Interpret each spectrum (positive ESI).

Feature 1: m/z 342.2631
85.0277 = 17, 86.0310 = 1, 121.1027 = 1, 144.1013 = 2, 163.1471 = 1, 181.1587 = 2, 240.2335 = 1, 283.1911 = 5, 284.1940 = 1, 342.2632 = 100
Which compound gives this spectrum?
Fragments are those of a acylcarnitine. Mass fits CAR 12:1, C19H35NO4, as [M+H]+. The chain is known only by its carbons and double bonds. It comes off at 6.7 min.

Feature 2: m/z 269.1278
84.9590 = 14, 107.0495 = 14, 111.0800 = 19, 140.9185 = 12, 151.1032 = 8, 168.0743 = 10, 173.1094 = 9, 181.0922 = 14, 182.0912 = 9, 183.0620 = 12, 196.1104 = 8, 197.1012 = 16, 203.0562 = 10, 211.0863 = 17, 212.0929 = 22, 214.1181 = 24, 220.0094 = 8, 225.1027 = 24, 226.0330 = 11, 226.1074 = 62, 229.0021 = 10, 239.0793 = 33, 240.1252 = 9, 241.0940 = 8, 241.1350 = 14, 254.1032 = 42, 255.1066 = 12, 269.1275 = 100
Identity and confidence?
Assigned ions: 239.0793 C14H11N2O2+, 225.1027 C14H13N2O+, 211.0863 C13H11N2O+, 196.1104 C14H14N+, 111.0800 C7H11O+, 107.0495 C7H7O+. Ion C16H17N2O2+, likely [M+H]+ of C16H16N2O2; structure open. Confidence 0.91. It comes off at 7.0 min.

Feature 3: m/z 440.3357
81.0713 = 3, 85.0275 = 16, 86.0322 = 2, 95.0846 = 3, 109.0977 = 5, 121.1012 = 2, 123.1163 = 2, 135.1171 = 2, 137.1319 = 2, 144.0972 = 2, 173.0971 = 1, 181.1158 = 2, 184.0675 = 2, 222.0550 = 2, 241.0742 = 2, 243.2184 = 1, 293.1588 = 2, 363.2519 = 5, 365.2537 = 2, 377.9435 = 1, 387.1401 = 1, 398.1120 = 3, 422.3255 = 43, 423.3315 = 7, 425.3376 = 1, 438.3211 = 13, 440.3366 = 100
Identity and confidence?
The ion is C25H46NO5+. Confidence 0.98. It comes off at 6.8 min.

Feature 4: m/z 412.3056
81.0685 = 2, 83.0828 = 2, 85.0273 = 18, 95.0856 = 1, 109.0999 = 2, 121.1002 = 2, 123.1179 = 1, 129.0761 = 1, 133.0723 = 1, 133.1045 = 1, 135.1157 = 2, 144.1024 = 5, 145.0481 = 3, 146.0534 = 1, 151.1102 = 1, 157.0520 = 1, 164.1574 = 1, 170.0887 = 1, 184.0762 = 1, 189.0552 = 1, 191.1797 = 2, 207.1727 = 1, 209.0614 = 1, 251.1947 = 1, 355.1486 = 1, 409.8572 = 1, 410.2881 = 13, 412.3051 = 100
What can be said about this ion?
Level 3: CAR 16:2;O | C23H41NO5 | [M+H]+. The places of the oxygens and of any double bond are not determined. It comes off at 7.0 min.

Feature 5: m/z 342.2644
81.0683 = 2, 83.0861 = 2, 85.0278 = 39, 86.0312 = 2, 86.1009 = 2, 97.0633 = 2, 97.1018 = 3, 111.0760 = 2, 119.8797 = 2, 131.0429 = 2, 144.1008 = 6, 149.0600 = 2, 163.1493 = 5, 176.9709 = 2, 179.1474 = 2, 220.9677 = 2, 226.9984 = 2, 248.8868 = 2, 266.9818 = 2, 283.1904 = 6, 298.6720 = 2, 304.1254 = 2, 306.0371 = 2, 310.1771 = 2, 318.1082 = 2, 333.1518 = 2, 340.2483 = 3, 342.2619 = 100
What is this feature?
Main product ions: 283.1904 C16H27O4+, 144.1008 C7H14NO2+, 97.1018 C7H13+, 85.0278 C4H5O2+. Lipid: CAR 12:1 (C19H35NO4, [M+H]+). Double-bond position and branching are not determined. It comes off at 6.7 min.

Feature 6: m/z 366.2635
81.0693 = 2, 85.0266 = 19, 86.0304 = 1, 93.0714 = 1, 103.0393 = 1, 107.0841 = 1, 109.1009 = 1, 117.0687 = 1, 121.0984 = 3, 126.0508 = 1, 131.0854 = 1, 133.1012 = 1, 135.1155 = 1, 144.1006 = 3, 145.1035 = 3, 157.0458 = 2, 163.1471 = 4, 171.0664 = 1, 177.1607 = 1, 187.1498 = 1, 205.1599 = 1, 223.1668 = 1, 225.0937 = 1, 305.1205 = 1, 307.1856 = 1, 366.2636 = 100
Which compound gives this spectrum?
Fragments: 163.1471 C12H19+, 144.1006 C7H14NO2+, 85.0266 C4H5O2+, 81.0693 C6H9+. acylcarnitine; CAR 14:3; C21H35NO4; [M+H]+. The chain is known only by its carbons and double bonds. It comes off at 6.7 min.

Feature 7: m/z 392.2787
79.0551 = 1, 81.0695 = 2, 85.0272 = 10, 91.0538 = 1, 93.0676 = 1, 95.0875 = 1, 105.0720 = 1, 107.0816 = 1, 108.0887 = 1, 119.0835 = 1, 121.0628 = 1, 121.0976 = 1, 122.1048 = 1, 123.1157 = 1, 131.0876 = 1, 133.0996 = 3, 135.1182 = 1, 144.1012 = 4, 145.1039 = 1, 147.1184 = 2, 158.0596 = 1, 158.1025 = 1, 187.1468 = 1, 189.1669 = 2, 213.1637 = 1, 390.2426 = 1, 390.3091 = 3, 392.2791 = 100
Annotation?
The ion is C23H38NO4+. Confidence 0.96. It comes off at 7.2 min.

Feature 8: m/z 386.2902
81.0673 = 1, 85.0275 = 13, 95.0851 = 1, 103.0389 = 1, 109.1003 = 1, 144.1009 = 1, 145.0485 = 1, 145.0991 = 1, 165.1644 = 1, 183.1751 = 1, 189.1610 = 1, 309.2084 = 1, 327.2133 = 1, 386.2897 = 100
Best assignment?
Assigned ions: 327.2133 C18H31O5+, 145.0485 C6H9O4+, 144.1009 C7H14NO2+, 109.1003 C8H13+, 103.0389 C4H7O3+, 85.0275 C4H5O2+. Fragments are those of a acylcarnitine. Mass fits CAR 14:1;O, C21H39NO5, as [M+H]+. It comes off at 6.8 min.

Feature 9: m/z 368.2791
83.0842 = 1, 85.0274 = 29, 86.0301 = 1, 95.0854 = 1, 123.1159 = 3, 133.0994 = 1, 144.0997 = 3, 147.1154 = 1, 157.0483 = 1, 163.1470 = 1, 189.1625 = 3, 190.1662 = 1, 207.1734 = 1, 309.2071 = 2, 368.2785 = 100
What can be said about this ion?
Main product ions: 189.1625 C14H21+, 144.0997 C7H14NO2+, 85.0274 C4H5O2+. Fragments are those of a acylcarnitine. Mass fits CAR 14:2, C21H37NO4, as [M+H]+. It comes off at 7.1 min.

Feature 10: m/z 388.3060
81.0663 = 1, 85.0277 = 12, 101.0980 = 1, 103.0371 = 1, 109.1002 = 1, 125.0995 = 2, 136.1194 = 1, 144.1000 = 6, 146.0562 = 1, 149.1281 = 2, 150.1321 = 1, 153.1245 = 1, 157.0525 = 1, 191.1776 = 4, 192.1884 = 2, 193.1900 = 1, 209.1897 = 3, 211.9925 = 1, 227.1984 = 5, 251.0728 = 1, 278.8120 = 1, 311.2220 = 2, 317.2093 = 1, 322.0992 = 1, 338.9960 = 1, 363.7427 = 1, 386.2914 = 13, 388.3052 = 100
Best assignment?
Fragments: 311.2220 C18H31O4+, 227.1984 C14H27O2+, 209.1897 C14H25O+, 191.1776 C14H23+, 144.1000 C7H14NO2+, 85.0277 C4H5O2+. acylcarnitine; CAR 14:0;O; C21H41NO5; [M+H]+. Only the carbons, unsaturation and extra oxygens of the chain are known. It comes off at 6.6 min.

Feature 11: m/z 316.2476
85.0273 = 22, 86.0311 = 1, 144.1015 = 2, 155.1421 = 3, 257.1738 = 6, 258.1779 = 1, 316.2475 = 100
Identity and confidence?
Lipid: CAR 10:0 (C17H33NO4, [M+H]+). The spectrum gives chain length, not branching or attachment site. It comes off at 6.3 min.

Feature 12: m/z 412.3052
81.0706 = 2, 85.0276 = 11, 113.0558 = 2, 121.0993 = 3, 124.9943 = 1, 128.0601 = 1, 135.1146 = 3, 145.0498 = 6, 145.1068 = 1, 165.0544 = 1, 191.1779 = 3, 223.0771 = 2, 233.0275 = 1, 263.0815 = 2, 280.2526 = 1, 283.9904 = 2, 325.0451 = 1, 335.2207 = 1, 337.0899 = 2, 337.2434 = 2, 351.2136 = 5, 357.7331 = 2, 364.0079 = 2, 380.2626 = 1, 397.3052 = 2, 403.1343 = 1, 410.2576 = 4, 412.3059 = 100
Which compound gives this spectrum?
Fragment formulas: 145.0498 C6H9O4+, 121.0993 C9H13+, 85.0276 C4H5O2+. Level 3: CAR 16:2;O | C23H41NO5 | [M+H]+. Only the carbons, unsaturation and extra oxygens of the chain are known. It comes off at 7.1 min.

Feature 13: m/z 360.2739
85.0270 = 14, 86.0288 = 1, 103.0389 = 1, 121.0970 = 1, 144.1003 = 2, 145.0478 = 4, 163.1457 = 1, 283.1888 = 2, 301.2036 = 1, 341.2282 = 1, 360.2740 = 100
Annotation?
CAR 12:0;O, C19H37NO5, [M+H]+; acylcarnitine by its class-specific fragments. It comes off at 6.3 min.

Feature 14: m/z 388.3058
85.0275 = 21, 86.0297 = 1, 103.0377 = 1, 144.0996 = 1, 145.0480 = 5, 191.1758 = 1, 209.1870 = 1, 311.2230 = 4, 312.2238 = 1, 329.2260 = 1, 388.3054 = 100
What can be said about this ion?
Fragments are those of a acylcarnitine. Mass fits CAR 14:0;O, C21H41NO5, as [M+H]+. The places of the oxygens and of any double bond are not determined. It comes off at 7.1 min.

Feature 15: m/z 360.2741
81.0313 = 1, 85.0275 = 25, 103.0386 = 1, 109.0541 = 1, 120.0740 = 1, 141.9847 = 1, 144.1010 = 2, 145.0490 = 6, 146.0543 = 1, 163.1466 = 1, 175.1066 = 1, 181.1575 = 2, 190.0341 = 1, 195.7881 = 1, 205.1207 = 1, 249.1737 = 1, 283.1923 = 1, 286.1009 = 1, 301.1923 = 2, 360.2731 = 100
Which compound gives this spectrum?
Level 3: CAR 12:0;O | C19H37NO5 | [M+H]+. It comes off at 6.4 min.

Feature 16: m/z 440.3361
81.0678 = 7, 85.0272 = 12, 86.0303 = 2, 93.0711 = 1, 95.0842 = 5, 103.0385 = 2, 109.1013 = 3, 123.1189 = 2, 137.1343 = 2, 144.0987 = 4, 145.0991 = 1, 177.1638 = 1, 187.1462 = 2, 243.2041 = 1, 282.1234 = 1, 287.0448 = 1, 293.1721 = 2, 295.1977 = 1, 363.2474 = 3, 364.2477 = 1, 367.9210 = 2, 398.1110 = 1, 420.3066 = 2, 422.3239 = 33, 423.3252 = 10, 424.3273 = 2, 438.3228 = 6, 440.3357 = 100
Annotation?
Peaks explained: 422.3239 C25H44NO4+, 95.0842 C7H11+, 85.0272 C4H5O2+, 81.0678 C6H9+. The ion is C25H46NO5+. Confidence 0.98. It comes off at 6.8 min.

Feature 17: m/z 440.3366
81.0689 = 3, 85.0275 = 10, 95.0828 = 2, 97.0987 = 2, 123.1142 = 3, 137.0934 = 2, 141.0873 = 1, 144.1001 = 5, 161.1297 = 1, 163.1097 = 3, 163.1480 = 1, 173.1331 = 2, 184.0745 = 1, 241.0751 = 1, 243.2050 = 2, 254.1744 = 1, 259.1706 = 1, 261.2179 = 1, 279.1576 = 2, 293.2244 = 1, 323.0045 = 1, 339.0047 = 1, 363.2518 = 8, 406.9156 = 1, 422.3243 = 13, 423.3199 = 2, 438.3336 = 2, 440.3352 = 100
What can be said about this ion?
Fragments are those of a acylcarnitine. Mass fits CAR 18:2;O, C25H45NO5, as [M+H]+. Only the carbons, unsaturation and extra oxygens of the chain are known. It comes off at 7.0 min.

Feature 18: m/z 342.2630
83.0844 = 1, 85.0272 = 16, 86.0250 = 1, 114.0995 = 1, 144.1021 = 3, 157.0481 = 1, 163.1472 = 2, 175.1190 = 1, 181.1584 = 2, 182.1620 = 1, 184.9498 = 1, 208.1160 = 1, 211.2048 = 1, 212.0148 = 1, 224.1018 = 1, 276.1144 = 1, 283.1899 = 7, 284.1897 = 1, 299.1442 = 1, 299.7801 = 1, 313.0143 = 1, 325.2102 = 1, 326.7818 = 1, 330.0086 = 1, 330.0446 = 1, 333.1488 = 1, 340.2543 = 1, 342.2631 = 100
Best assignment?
[M+H]+ of CAR 12:1, C19H35NO4 (rule-based lipid annotation). The chain is known only by its carbons and double bonds. It comes off at 6.7 min.

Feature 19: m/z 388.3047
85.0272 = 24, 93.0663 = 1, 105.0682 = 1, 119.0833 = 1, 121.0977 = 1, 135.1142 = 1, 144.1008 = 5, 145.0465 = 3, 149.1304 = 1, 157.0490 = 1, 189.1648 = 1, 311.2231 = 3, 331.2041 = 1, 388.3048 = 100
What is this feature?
Fragment formulas: 144.1008 C7H14NO2+, 119.0833 C9H11+, 85.0272 C4H5O2+. Level 3: CAR 14:0;O | C21H41NO5 | [M+H]+. The places of the oxygens and of any double bond are not determined. It comes off at 7.2 min.

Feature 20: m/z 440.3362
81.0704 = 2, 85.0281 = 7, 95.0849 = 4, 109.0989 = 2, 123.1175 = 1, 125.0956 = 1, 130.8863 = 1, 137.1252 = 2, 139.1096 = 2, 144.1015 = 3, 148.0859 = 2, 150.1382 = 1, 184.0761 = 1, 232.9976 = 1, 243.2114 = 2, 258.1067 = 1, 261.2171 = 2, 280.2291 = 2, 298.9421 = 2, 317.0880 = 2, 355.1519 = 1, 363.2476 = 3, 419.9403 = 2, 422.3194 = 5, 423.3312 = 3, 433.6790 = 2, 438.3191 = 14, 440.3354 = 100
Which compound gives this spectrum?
CAR 18:2;O, C25H45NO5, [M+H]+; acylcarnitine by its class-specific fragments. It comes off at 7.1 min.

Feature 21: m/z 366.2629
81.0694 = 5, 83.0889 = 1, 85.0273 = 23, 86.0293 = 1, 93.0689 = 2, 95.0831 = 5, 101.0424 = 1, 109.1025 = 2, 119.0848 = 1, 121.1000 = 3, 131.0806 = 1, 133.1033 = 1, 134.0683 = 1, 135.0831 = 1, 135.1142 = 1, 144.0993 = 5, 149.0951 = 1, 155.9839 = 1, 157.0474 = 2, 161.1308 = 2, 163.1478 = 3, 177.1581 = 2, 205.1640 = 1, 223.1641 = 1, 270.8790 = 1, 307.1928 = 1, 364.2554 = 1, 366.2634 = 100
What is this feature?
The ion is C21H36NO4+. Confidence 1.00. It comes off at 6.8 min.

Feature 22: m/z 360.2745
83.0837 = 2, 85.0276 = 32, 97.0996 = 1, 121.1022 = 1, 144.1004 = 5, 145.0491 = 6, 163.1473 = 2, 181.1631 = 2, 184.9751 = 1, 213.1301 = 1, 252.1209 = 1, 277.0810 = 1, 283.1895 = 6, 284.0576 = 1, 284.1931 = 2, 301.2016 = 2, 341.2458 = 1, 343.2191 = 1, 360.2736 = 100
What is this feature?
Fragments: 145.0491 C6H9O4+, 85.0276 C4H5O2+. acylcarnitine; CAR 12:0;O; C19H37NO5; [M+H]+. It comes off at 6.4 min.

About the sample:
Organism or sample type: Mus musculus
Acquired on: maXis
Study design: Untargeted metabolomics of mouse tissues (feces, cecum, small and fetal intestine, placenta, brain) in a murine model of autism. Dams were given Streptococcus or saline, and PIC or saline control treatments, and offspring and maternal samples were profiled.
Project: CalTech murine model autism study
